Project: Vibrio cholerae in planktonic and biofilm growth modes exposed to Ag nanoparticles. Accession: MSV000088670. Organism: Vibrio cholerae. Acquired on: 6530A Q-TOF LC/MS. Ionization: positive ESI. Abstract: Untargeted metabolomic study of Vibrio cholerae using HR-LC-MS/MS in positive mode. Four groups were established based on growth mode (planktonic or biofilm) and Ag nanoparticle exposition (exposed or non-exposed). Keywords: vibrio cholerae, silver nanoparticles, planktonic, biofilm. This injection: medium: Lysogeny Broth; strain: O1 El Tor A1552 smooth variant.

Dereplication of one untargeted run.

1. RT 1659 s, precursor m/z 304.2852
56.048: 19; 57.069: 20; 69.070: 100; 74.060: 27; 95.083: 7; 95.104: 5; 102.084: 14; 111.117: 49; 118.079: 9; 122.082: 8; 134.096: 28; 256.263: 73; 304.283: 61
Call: Composition C17H38NO3+; not identified further.
Possible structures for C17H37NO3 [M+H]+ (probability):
- N,N-bis(2-hydroxyethyl)tridecan-1-amine oxide, CCCCCCCCCCCCC[N+]([O-])(CCO)CCO 21%
- other 79%
Peak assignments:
- 304.283 = C17H38NO3+ (precursor)
- 256.263 = C16H34NO+ (CH4O2 lost)
- 122.082 = C4H12NO3+
- 111.117 = C8H15+
- 74.060 = C3H8NO+
- 69.070 = C5H9+
- 57.069 = C4H9+
- 56.048 = C3H6N+

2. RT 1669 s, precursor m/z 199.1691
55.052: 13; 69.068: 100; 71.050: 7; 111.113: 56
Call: Composition C12H23O2+; not identified further.
Peak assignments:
- 71.050 = C4H7O+
- 69.068 = C5H9+

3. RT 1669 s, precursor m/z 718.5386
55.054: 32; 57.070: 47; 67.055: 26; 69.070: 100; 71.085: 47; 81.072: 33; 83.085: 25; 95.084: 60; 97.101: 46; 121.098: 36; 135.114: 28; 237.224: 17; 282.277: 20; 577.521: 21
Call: [M+H]+ of PE 34:1, C39H76NO8P.
Peak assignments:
- 577.521 = C37H69O4+
- 282.277 = C18H36NO+
- 97.101 = C7H13+
- 95.084 = C7H11+
- 83.085 = C6H11+
- 71.085 = C5H11+
- 69.070 = C5H9+
- 67.055 = C5H7+
- 57.070 = C4H9+
- 55.054 = C4H7+

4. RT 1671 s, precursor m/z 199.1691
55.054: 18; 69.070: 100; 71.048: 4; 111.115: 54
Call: Composition C12H23O2+; not identified further.
Peak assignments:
- 111.115 = C8H15+ (C4H8O2 lost)
- 69.070 = C5H9+
- 55.054 = C4H7+

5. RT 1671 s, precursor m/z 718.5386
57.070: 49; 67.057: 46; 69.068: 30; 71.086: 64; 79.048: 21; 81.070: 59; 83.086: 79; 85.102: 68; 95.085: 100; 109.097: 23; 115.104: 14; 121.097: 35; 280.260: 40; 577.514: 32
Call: phosphatidylethanolamine; PE 34:1; C39H76NO8P; [M+H]+.
Peak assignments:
- 95.085 = C7H11+
- 85.102 = C6H13+
- 83.086 = C6H11+
- 81.070 = C6H9+
- 71.086 = C5H11+
- 69.068 = C5H9+
- 57.070 = C4H9+
